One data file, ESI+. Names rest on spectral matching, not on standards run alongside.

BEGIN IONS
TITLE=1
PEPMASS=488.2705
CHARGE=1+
87.0448 8 C4H7O2+
89.0604 8 C4H9O2+
103.0396 100 C4H7O3+
103.0759 10 C5H11O2+
133.0861 9 C6H13O3+
147.0655 16 C6H11O4+
191.0916 9 C8H15O5+
235.1179 10 C10H19O6+
397.2083 6 C17H33O10+ (C3H9NO2 lost)
488.2686 11 C20H42NO12+ (precursor)
END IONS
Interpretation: Ion C20H42NO12+, likely [M+NH4]+ of C20H38O12; structure open. Likely class: Carboxylic acids and derivatives. (p = 0.90). Elutes at 2.7 min.
Possible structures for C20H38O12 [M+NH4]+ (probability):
  CCOC(=O)COCCOCCOCCOCCOCCOCCOCCOCC(=O)O (in silico), p=15%
  COC(=O)CCOCCOCCOCCOCCOCCOCCOCCOCC(=O)O, p=13%
  COC(=O)COCCOCCOCCOCCOCCOCCOCCOCC(=O)OC, p=4%
  CC(=O)OCCOCCOCCOCCOCCOCCOCCOCCOCC(=O)O, p=3%
  not listed, p=65%

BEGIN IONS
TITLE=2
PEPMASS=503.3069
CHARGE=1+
73.0656 2
87.0447 10 C4H7O2+
89.0604 100 C4H9O2+ from *CCOCCO
107.0708 2 C4H11O3+ from *OCCOCCO
131.0706 3 C6H11O3+
133.0862 53 C6H13O3+ from *CCOCCOCCO
175.0967 1 C8H15O4+
177.1123 10 C8H17O4+ from *CCOCCOCCOCCO
221.1386 1 C10H21O5+ from *CCOCCOCCOCCOCCO
END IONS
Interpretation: undecaethylene glycol, C22H46O12, [M+H]+, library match (level 2). SMILES O(CCOCCOCCOCCOCCO)CCOCCOCCOCCOCCOCCO. Compound class: Organic oxygen compounds / Organooxygen compounds. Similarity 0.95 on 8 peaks. Elutes at 2.9 min.

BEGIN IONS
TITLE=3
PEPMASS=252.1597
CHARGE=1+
109.0527 2
110.0605 1
122.0604 3
126.0551 2
136.0759 2
170.9989 1
192.1384 11 C12H18NO+ (C2H4O2 lost)
202.1223 2
220.1335 79 C13H18NO2+ (CH4O lost)
252.1597 100 C14H22NO3+ (precursor)
END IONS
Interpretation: Ion C14H22NO3+, likely [M+H]+ of C14H21NO3; structure open. (p = 0.99). Elutes at 3.3 min.
Possible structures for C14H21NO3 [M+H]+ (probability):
  COC(=O)CCCCCCCc1ccc(O)cn1 (in silico), p=10%
  not listed, p=90%

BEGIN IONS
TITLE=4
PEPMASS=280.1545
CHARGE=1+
57.0343 1
60.0817 11 C3H10N+ protonated trimethylamine
85.0291 100 C4H5O2+ acylcarnitine marker
91.0550 5 C7H7+ benzyl/tropylium
144.1021 3 C7H14NO2+
150.0269 1
201.1599 1
221.0813 8 C12H13O4+ from *CC(CC(=O)O)OC(=O)Cc1ccccc1
280.1548 34 C15H22NO4+ (precursor)
END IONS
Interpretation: Phenylacetyl-carnitine, C15H22NO4, [M]+, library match (level 2). SMILES C[N+](C)(C)CC(CC(=O)O)OC(=O)Cc1ccccc1. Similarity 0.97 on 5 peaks. Elutes at 2.2 min.

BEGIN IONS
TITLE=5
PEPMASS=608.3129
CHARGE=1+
87.0447 6 C4H7O2+
89.0604 100 C4H9O2+
107.0709 2
131.0705 2
133.0862 67 C6H13O3+
177.1124 18 C8H17O4+
221.1387 2
283.1754 2
327.2009 2
415.2540 23 C18H39O10+
END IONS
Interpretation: Ion C24H50NO16+, likely [M+NH4]+ of C24H46O16; structure open. Likely class: Organooxygen compounds. (p = 0.96). Elutes at 2.5 min.
Possible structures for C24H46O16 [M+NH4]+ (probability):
  O=C(O)C1OC(OCCOCCOCCOCCOCCOCCOCCOCCOCCO)C(O)C(O)C1O (in silico), p=12%
  not listed, p=88%

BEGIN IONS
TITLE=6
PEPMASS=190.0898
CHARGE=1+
58.9959 43 C2H3S+
67.0551 34 C5H7+
76.0223 13 C2H6NS+
86.0971 100 C5H12N+
86.9906 25 C3H3OS+
101.0426 21 C5H9S+ (C3H7NO2 lost)
105.0011 16 C3H5O2S+ (C5H11N lost)
144.0844 38 C7H14NS+ (CH2O2 lost)
173.0634 88 C8H13O2S+ (NH3 lost)
190.0898 27 C8H16NO2S+ (precursor)
END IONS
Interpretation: Ion C8H16NO2S+, likely [M+H]+ of C8H15NO2S; structure open. Likely class: Carboxylic acids and derivatives. (p = 1.00). Elutes at 1.8 min.
Possible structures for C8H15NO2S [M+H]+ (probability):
  2-(2-methylpropyl)-1,3-thiazolidine-4-carboxylic acid, CC(C)CC1NC(C(=O)O)CS1, p=35%
  2-butyl-1,3-thiazolidine-4-carboxylic acid, CCCCC1NC(C(=O)O)CS1, p=17%
  2-butan-2-yl-1,3-thiazolidine-4-carboxylic acid, CCC(C)C1NC(C(=O)O)CS1, p=3%
  not listed, p=45%

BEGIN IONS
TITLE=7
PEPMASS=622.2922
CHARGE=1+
87.0447 27 C4H7O2+
89.0604 71 C4H9O2+
103.0395 100 C4H7O3+
131.0705 11 C6H11O3+
133.0862 55 C6H13O3+
147.0654 12 C6H11O4+
175.0969 8 C8H15O4+
177.1125 16 C8H17O4+
235.1178 6 C10H19O6+
429.2337 21 C18H37O11+
END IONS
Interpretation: Ion C24H48NO17+, likely [M+NH4]+ of C24H44O17; structure open. Likely class: Organooxygen compounds. (p = 0.97). Elutes at 2.6 min.
Possible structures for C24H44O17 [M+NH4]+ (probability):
  O=C(COCCOCCOCCOCCOCCOCCOCCOCCO)OC1OC(C(=O)O)C(O)C(O)C1O (in silico), p=14%
  not listed, p=86%

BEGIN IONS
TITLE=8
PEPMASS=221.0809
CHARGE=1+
105.0705 6 C8H9+
119.0496 7 C8H7O+
133.0651 8 C9H9O+ (C3H4O3 lost)
161.0599 6 C10H9O2+ (C2H4O2 lost)
175.0754 7 C11H11O2+ (CH2O2 lost)
177.0914 5 C11H13O2+ (CO2 lost)
179.0705 100 C10H11O3+ (C2H2O lost)
193.0863 22 C11H13O3+ (CO lost)
203.0709 5 C12H11O3+ (H2O lost)
221.0807 14 C12H13O4+ (precursor)
END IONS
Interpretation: Ion formula C12H13O4+; adduct and structure open. (p = 1.00). Elutes at 3.0 min.

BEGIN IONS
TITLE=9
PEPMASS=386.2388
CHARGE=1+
87.0447 24 C4H7O2+
89.0604 60 C4H9O2+
103.0395 100 C4H7O3+
131.0705 13 C6H11O3+
133.0862 63 C6H13O3+
147.0654 19 C6H11O4+
177.1125 17 C8H17O4+
235.1178 12
341.1810 55 C14H29O9+ (C2H7N lost)
386.2379 11 C16H36NO9+ (precursor)
END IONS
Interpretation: Ion C16H36NO9+, likely [M+NH4]+ of C16H32O9; structure open. (p = 0.97). Elutes at 2.2 min.
Possible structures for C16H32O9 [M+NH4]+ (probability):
  CCOC(=O)COCCOCCOCCOCCOCCOCCO, p=14%
  not listed, p=86%

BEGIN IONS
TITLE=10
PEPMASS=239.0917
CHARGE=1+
93.0706 2
147.0807 3
165.0549 5 C9H9O3+ (C3H6O2 lost)
175.0756 3
177.0912 3
179.0705 94 C10H11O3+ (C2H4O2 lost)
193.0863 100 C11H13O3+ (CH2O2 lost)
197.0811 3
221.0811 13 C12H13O4+ (H2O lost)
239.0916 28 C12H15O5+ (precursor)
END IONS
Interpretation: Ion C12H15O5+, likely [M+H]+ of C12H14O5; structure open. (p = 0.80). Elutes at 3.1 min.
Possible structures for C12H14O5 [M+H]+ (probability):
  3-carboxy-4-methyl-5-propylene-2-furanpropanoic acid, CC=Cc1oc(CCC(=O)O)c(C(=O)O)c1C, p=34%
  3,4-dimethyl-5-carboxyethyl-2-furanacrylic acid, Cc1c(C=CC(=O)O)oc(CCC(=O)O)c1C, p=5%
  not listed, p=61%

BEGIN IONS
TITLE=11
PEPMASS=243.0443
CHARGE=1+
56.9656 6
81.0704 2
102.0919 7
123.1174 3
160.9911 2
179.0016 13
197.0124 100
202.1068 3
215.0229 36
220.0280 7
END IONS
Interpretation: No annotation. Elutes at 3.0 min.

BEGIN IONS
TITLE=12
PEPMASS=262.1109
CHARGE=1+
86.0065 29 C3H4NS+
86.9907 21 C3H3OS+
95.0861 42 C7H11+
132.0117 100 C4H6NO2S+
132.9956 46 C4H5O3S+
137.0422 29 C8H9S+
140.1072 39 C8H14NO+
158.1174 21 C8H16NO2+
198.0949 39 C10H16NOS+ (CH2O2 + H2O lost)
262.1110 93 C11H20NO4S+ (precursor)
END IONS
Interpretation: Ion C11H20NO4S+, likely [M+H]+ of C11H19NO4S; structure open. Likely class: Carboxylic acids and derivatives. (p = 0.93). Elutes at 2.3 min.
Possible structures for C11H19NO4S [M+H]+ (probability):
  O=C(O)CCCCCCC1NC(C(=O)O)CS1 (in silico), p=18%
  not listed, p=82%

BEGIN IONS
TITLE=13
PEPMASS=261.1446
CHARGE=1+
84.0451 36 C4H6NO+
86.0605 3 C4H8NO+
86.0971 100 C5H12N+
102.0552 2 C4H8NO2+
130.0502 14 C5H8NO3+
132.1022 59 C6H14NO2+
142.0495 4 C6H8NO3+
169.0853 3
198.1127 17 C10H16NO3+ (CH5NO2 lost)
244.1182 12 C11H18NO5+ (NH3 lost)
END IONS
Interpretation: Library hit: gamma-Glutamylleucine; C11H20N2O5; [M+H]+; CC(C)CC(NC(=O)CCC(N)C(=O)O)C(=O)O. Isomers are not excluded. (Organic acids and derivatives > Carboxylic acids and derivatives). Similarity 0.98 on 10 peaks. Elutes at 1.0 min.

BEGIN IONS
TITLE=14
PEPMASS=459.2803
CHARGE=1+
73.0656 2
87.0447 7 C4H7O2+
89.0603 100 C4H9O2+
107.0708 2
131.0705 2
133.0862 51 C6H13O3+
177.1123 11 C8H17O4+
221.1380 1
END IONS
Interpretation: Ion formula C20H43O11+; adduct and structure open. Likely class: Organooxygen compounds. (p = 0.99). Elutes at 2.8 min.

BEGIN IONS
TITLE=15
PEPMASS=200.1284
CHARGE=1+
72.0815 7 C4H10N+
95.0861 5 C7H11+
96.0814 14 C6H10N+
101.0601 3
112.1126 34 C7H14N+ (C3H4O3 lost)
136.1125 8 C9H14N+ (CH2O2 + H2O lost)
142.0866 3
154.1229 100 C9H16NO+ (CH2O2 lost)
158.1178 22 C8H16NO2+ (C2H2O lost)
200.1284 48 C10H18NO3+ (precursor)
END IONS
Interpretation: Ion C10H18NO3+, likely [M+H]+ of C10H17NO3; structure open. Likely class: Carboxylic acids and derivatives. (p = 0.75). Elutes at 3.4 min.
Possible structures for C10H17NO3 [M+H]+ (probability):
  3-methyl-2-[[(Z)-4-oxopent-2-en-2-yl]amino]butanoic acid, CC(=O)C=C(C)NC(C(=O)O)C(C)C, p=45%
  not listed, p=55%

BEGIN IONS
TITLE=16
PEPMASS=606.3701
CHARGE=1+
87.0447 22 C4H7O2+
89.0604 74 C4H9O2+
103.0395 100 C4H7O3+
131.0704 9 C6H11O3+
133.0862 51 C6H13O3+
147.0653 12 C6H11O4+
163.0971 4 C7H15O4+
177.1125 18 C8H17O4+
235.1182 5 C10H19O6+
606.3677 5 C26H56NO14+ (precursor)
END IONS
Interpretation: Ion C26H56NO14+, likely [M+NH4]+ of C26H52O14; structure open. (p = 0.99). Elutes at 3.0 min.
Possible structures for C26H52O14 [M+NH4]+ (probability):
  CCOC(=O)COCCOCCOCCOCCOCCOCCOCCOCCOCCOCCOCCO (in silico), p=11%
  COC(=O)CCOCCOCCOCCOCCOCCOCCOCCOCCOCCOCCOCCO, p=6%
  not listed, p=83%

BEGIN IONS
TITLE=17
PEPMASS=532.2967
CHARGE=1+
87.0447 11 C4H7O2+
89.0604 9 C4H9O2+
103.0395 100 C4H7O3+
103.0759 8 C5H11O2+
133.0863 10 C6H13O3+
147.0654 14 C6H11O4+
191.0917 8 C8H15O5+
207.1229 5 C9H19O5+
235.1181 8 C10H19O6+
532.2933 8 C22H46NO13+ (precursor)
END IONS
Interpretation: Ion C22H46NO13+, likely [M+NH4]+ of C22H42O13; structure open. Likely class: Carboxylic acids and derivatives. (p = 0.98). Elutes at 2.9 min.
Possible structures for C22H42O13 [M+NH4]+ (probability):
  COC(=O)CCOCCOCCOCCOCCOCCOCCOCCOCCOCC(=O)O, p=21%
  O=CCOCCOCCOCCOCCOCCOCCOCCOCCOCCOCC(=O)O, p=18%
  COC(=O)COCCOCCOCCOCCOCCOCCOCCOCCOCC(=O)OC, p=6%
  CC(=O)OCCOCCOCCOCCOCCOCCOCCOCCOCCOCC(=O)O, p=6%
  not listed, p=49%

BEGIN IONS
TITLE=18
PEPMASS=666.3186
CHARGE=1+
87.0447 23 C4H7O2+
89.0604 71 C4H9O2+
103.0395 100 C4H7O3+
131.0709 10 C6H11O3+
133.0863 50 C6H13O3+
147.0656 11 C6H11O4+
175.0967 5 C8H15O4+
177.1129 12 C8H17O4+
191.0913 6 C8H15O5+
473.2584 14
END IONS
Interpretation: Ion C26H52NO18+, likely [M+NH4]+ of C26H48O18; structure open. Likely class: Organooxygen compounds. (p = 0.96). Elutes at 2.7 min.
Possible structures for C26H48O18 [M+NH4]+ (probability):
  O=C(COCCOCCOCCOCCOCCOCCOCCOCCOCCO)OC1OC(C(=O)O)C(O)C(O)C1O (in silico), p=9%
  O=C(O)COCCOCCOCCOCCOCCOCCOCCOCCOCCOC1OC(C(=O)O)C(O)C(O)C1O (in silico), p=4%
  not listed, p=87%

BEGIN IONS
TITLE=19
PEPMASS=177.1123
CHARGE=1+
56.0502 5
56.9656 9
89.0604 100 C4H9O2+ (C4H8O2 lost)
102.0556 13
131.0020 5
133.0863 6 C6H13O3+ (C2H4O lost)
146.9611 4
149.0123 32
149.0960 8
167.0231 11
END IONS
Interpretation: Ion formula C8H17O4+; adduct and structure open. (p = 0.98). Elutes at 2.5 min.

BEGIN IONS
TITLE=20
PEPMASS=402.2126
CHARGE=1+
58.0659 4
81.0706 10 C6H9+
84.0816 5 C5H10N+
102.0919 5 C5H12NO+
123.1172 32 C9H15+
145.0498 23 C6H9O4+
162.0765 5 C6H12NO4+
202.1077 100 C9H16NO4+
228.1228 4
402.2126 37 C19H32NO8+ (precursor)
END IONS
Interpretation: Ion formula C19H32NO8+; adduct and structure open. (p = 0.98). Elutes at 2.1 min.

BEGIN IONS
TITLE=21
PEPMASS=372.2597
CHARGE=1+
89.0604 100 C4H9O2+
107.0711 4
131.0709 2
133.0863 87 C6H13O3+
177.1126 25 C8H17O4+
221.1398 3
239.1496 5 C10H23O6+
283.1753 4 C12H27O7+ (C4H11NO lost)
327.2018 62 C14H31O8+ (C2H7N lost)
372.2600 8 C16H38NO8+ (precursor)
END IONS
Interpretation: Ion C16H38NO8+, likely [M+NH4]+ of C16H34O8; structure open. Likely class: Organooxygen compounds. (p = 0.96). Elutes at 2.2 min.
Possible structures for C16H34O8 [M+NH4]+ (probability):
  CCOCCOCCOCCOCCOCCOCCOCCO, p=20%
  not listed, p=80%

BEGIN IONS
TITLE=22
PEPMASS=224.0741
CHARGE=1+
58.9958 8 C2H3S+
86.0066 7 C3H4NS+
86.9904 7 C3H3OS+
88.0400 11 C3H6NO2+
93.0705 12 C7H9+
105.0703 7 C8H9+
120.0812 100 C8H10N+
132.0810 8 C9H10N+ (C2H4O2S lost)
178.0688 32 C10H12NS+ (CH2O2 lost)
224.0742 55 C11H14NO2S+ (precursor)
END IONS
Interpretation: Ion C11H14NO2S+, likely [M+H]+ of C11H13NO2S; structure open. (p = 0.99). Elutes at 2.8 min.
Possible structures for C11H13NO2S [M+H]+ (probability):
  2-(4-methylphenyl)-1,3-thiazolidine-4-carboxylic acid, Cc1ccc(C2NC(C(=O)O)CS2)cc1, p=40%
  2-(2-methylphenyl)-1,3-thiazolidine-4-carboxylic acid, Cc1ccccc1C1NC(C(=O)O)CS1, p=5%
  2-(3-methylphenyl)-1,3-thiazolidine-4-carboxylic acid, Cc1cccc(C2NC(C(=O)O)CS2)c1, p=5%
  not listed, p=50%

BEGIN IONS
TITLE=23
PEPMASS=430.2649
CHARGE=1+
87.0447 25 C4H7O2+
89.0604 69 C4H9O2+
103.0396 100 C4H7O3+
131.0706 14 C6H11O3+
133.0862 53 C6H13O3+
147.0654 14 C6H11O4+
177.1124 19 C8H17O4+
191.0917 9 C8H15O5+
385.2074 29 C16H33O10+ (C2H7N lost)
430.2645 11 C18H40NO10+ (precursor)
END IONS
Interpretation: Ion C18H40NO10+, likely [M+NH4]+ of C18H36O10; structure open. (p = 0.94). Elutes at 2.5 min.
Possible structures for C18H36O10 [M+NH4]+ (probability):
  CCOC(=O)COCCOCCOCCOCCOCCOCCOCCO, p=35%
  COC(=O)CCOCCOCCOCCOCCOCCOCCOCCO, p=13%
  not listed, p=52%

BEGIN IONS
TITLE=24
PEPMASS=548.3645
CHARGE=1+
87.0446 9 C4H7O2+
89.0604 100 C4H9O2+
103.0398 3
107.0706 5 C4H11O3+
131.0708 6 C6H11O3+
133.0862 79 C6H13O3+
177.1124 25 C8H17O4+
221.1385 4 C10H21O5+
503.3074 10 C22H47O12+ (C2H7N lost)
548.3657 5 C24H54NO12+ (precursor)
END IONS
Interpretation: Ion C24H54NO12+, likely [M+NH4]+ of C24H50O12; structure open. Likely class: Organooxygen compounds. (p = 0.95). Elutes at 2.9 min.
Possible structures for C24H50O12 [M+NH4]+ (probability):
  CCOCCOCCOCCOCCOCCOCCOCCOCCOCCOCCOCCO (in silico), p=13%
  not listed, p=87%

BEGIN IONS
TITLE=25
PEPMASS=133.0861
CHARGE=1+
72.9380 6
73.9384 6
87.1003 7
89.0604 100 C4H9O2+ (C2H4O lost)
93.0705 6
95.0170 3
105.0705 83
114.9652 5
120.0670 4
133.0859 9 C6H13O3+ (precursor)
END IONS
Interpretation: Ion formula C6H13O3+; adduct and structure open. Possibly formed in the source. (p = 0.99). Elutes at 2.2 min.

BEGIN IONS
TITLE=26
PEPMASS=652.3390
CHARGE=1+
87.0448 7 C4H7O2+
89.0604 100 C4H9O2+
107.0709 2
131.0710 4
133.0862 60 C6H13O3+
175.0969 2
177.1124 18 C8H17O4+
221.1392 3
283.1759 2
459.2808 16 C20H43O11+
END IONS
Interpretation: Ion C26H54NO17+, likely [M+NH4]+ of C26H50O17; structure open. Likely class: Organooxygen compounds. (p = 0.97). Elutes at 2.6 min.
Possible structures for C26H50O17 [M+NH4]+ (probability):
  O=C(O)C1OC(OCCOCCOCCOCCOCCOCCOCCOCCOCCOCCO)C(O)C(O)C1O (in silico), p=15%
  not listed, p=85%

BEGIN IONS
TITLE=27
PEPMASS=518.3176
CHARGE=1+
87.0447 25 C4H7O2+
89.0604 73 C4H9O2+
103.0395 100 C4H7O3+
131.0706 11 C6H11O3+
133.0862 61 C6H13O3+
147.0657 13 C6H11O4+
177.1123 20 C8H17O4+
235.1182 8 C10H19O6+
473.2604 14 C20H41O12+ (C2H7N lost)
518.3168 10 C22H48NO12+ (precursor)
END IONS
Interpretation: Ion C22H48NO12+, likely [M+NH4]+ of C22H44O12; structure open. (p = 0.94). Elutes at 2.8 min.
Possible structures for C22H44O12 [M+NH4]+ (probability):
  CCOC(=O)COCCOCCOCCOCCOCCOCCOCCOCCOCCO (in silico), p=20%
  COC(=O)CCOCCOCCOCCOCCOCCOCCOCCOCCOCCO, p=3%
  not listed, p=77%

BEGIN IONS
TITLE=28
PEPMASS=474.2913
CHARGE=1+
87.0447 24 C4H7O2+
89.0604 68 C4H9O2+
103.0395 100 C4H7O3+
131.0706 12 C6H11O3+
133.0862 61 C6H13O3+
147.0654 16 C6H11O4+
175.0967 9 C8H15O4+
177.1124 21 C8H17O4+
429.2336 22 C18H37O11+ (C2H7N lost)
474.2895 13 C20H44NO11+ (precursor)
END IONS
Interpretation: Ion C20H44NO11+, likely [M+NH4]+ of C20H40O11; structure open. (p = 0.98). Elutes at 2.7 min.
Possible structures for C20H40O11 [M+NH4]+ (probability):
  CCOC(=O)COCCOCCOCCOCCOCCOCCOCCOCCO (in silico), p=19%
  not listed, p=81%

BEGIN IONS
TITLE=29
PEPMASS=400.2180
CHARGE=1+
87.0447 10 C4H7O2+
103.0395 100 C4H7O3+
103.0759 11 C5H11O2+
147.0653 23 C6H11O4+
191.0917 11 C8H15O5+
235.1178 12 C10H19O6+
279.1443 30 C12H23O7+
309.1548 18 C13H25O8+ (C3H9NO2 lost)
355.1600 12
400.2193 13 C16H34NO10+ (precursor)
END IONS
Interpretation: Ion C16H34NO10+, likely [M+NH4]+ of C16H30O10; structure open. (p = 0.92). Elutes at 2.3 min.
Possible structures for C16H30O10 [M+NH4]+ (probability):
  COC(=O)CCOCCOCCOCCOCCOCCOCC(=O)O, p=14%
  CCOC(=O)COCCOCCOCCOCCOCCOCC(=O)O (in silico), p=11%
  not listed, p=75%

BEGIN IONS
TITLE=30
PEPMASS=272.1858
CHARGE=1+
58.0660 100 C3H8N+
81.0705 8 C6H9+
84.0814 8 C5H10N+
115.0395 6 C5H7O3+
123.1173 25 C9H15+
133.0499 2
140.1437 9 C9H18N+
182.0966 2
183.1003 3
272.1860 88 C14H26NO4+ (precursor)
END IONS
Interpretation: Ion C14H26NO4+, likely [M+H]+ of C14H25NO4; structure open. Likely class: Fatty Acyls. (p = 0.98). Elutes at 2.2 min.
Possible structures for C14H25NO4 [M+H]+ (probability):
  COC(=O)CCC(=O)OC1CC(C)(C)NC(C)(C)C1, p=25%
  CC1(C)CC(OC(=O)CCCC(=O)O)CC(C)(C)N1, p=23%
  CC(CC(=O)OC1CC(C)(C)NC(C)(C)C1)C(=O)O, p=4%
  not listed, p=48%

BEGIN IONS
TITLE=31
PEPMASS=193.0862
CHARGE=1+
55.0187 7 C3H3O+
91.0549 8 C7H7+
93.0705 7 C7H9+
119.0859 6 C9H11+ (C2H2O3 lost)
147.0444 6 C9H7O2+ (C2H6O lost)
147.0807 14 C10H11O+ (CH2O2 lost)
151.0394 6 C8H7O3+ (C3H6 lost)
165.0549 34 C9H9O3+ (C2H4 lost)
175.0758 11 C11H11O2+ (H2O lost)
193.0863 100 C11H13O3+ (precursor)
END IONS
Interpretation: Ion formula C11H13O3+; adduct and structure open. Possibly formed in the source. (p = 0.99). Elutes at 3.1 min.

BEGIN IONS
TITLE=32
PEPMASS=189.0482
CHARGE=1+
102.0553 2
118.0656 4
130.0655 13 C9H8N+ (CHNS lost)
145.0760 3
148.0217 8 C8H6NS+ (C2H3N lost)
149.0296 31 C8H7NS+•
155.0606 23 C10H7N2+ (H2S lost)
156.0684 57 C10H8N2+•
162.0374 100 C9H8NS+ (HCN lost)
189.0484 53 C10H9N2S+ (precursor)
END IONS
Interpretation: Ion C10H9N2S+, likely [M+H]+ of C10H8N2S; structure open. (p = 0.86). Elutes at 3.0 min.

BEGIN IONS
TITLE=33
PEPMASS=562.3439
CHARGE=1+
87.0447 27 C4H7O2+
89.0604 71 C4H9O2+
103.0396 100 C4H7O3+
131.0706 10 C6H11O3+
133.0863 61 C6H13O3+
147.0654 9 C6H11O4+
177.1126 19 C8H17O4+
235.1180 8 C10H19O6+
517.2860 10 C22H45O13+ (C2H7N lost)
562.3427 8 C24H52NO13+ (precursor)
END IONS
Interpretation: Ion C24H52NO13+, likely [M+NH4]+ of C24H48O13; structure open. Likely class: Carboxylic acids and derivatives. (p = 0.99). Elutes at 2.9 min.
Possible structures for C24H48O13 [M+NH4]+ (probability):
  CCOC(=O)COCCOCCOCCOCCOCCOCCOCCOCCOCCOCCO (in silico), p=19%
  COC(=O)CCOCCOCCOCCOCCOCCOCCOCCOCCOCCOCCO, p=3%
  not listed, p=78%

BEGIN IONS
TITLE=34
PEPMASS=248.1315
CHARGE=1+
57.0344 6 C3H5O+
67.0550 10 C5H7+
76.0223 4
89.0062 6 C3H5OS+
105.0009 5 C3H5O2S+
109.1017 14 C8H13+
122.0274 59 C3H8NO2S+
127.1120 35 C8H15O+
159.0841 100 C8H15OS+ (C3H7NO2 lost)
230.1221 3
END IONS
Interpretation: Ion C11H22NO3S+, likely [M+H]+ of C11H21NO3S; structure open. (p = 0.98). Elutes at 3.0 min.
Possible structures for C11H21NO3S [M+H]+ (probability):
  CCCCCC(=O)CCSCC(N)C(=O)O (in silico), p=10%
  not listed, p=90%

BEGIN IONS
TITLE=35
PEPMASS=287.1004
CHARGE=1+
123.0535 17 C4H8N2NaO+
151.0481 7 C5H8N2NaO2+
152.0322 8 C5H7NNaO3+
169.0589 5 C5H10N2NaO3+
194.9870 2
240.9102 3
242.0792 5
270.0741 21 C13H13NNaO4+ (NH3 lost)
280.0995 3
287.1007 100 C13H16N2NaO4+ (precursor)
END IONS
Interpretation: Neutral formula C13H16N2O4 ([M+Na]+); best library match Phenylacetylglutamine, SMILES N=C(O)CCC(N=C(O)Cc1ccccc1)C(=O)O. Compound class: Organic acids and derivatives > Carboxylic acids and derivatives. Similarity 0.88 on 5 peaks. Elutes at 1.6 min.

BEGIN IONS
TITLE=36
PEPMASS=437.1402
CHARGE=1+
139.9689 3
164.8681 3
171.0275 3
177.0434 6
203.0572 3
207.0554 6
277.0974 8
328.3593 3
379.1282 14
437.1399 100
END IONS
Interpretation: No confident match or formula. Elutes at 2.6 min.

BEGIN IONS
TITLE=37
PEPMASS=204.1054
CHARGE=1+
58.9958 24 C2H3S+
76.0223 15 C2H6NS+
81.0706 54 C6H9+
86.9906 22 C3H3OS+
100.1126 100 C6H14N+
105.0010 17 C3H5O2S+ (C6H13N lost)
115.0580 21 C6H11S+ (C3H7NO2 lost)
158.1000 34 C8H16NS+ (CH2O2 lost)
187.0790 74 C9H15O2S+ (NH3 lost)
204.1055 31 C9H18NO2S+ (precursor)
END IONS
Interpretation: Ion formula C9H18NO2S+; adduct and structure open. Likely class: Carboxylic acids and derivatives. (p = 1.00). Elutes at 2.8 min.

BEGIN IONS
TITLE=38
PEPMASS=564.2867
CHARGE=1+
87.0448 3
89.0604 100 C4H9O2+
107.0711 3
133.0862 70 C6H13O3+
141.0184 2
177.1123 18 C8H17O4+
221.1383 3
283.1748 4
327.2026 3
371.2278 38 C16H35O9+
END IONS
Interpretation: Ion C22H46NO15+, likely [M+NH4]+ of C22H42O15; structure open. (p = 0.99). Elutes at 2.4 min.
Possible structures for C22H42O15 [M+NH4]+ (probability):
  O=C(O)C1OC(OCCOCCOCCOCCOCCOCCOCCOCCO)C(O)C(O)C1O (in silico), p=16%
  not listed, p=84%

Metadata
Organism: Homo sapiens
Acquired on: Q Exactive
Clinical group: healthy
Method: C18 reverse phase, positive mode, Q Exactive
Extract: methanol-water (4:1)
Material: blood plasma
Study: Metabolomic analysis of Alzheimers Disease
Keywords: Alzheimer's, Plasma, CSF
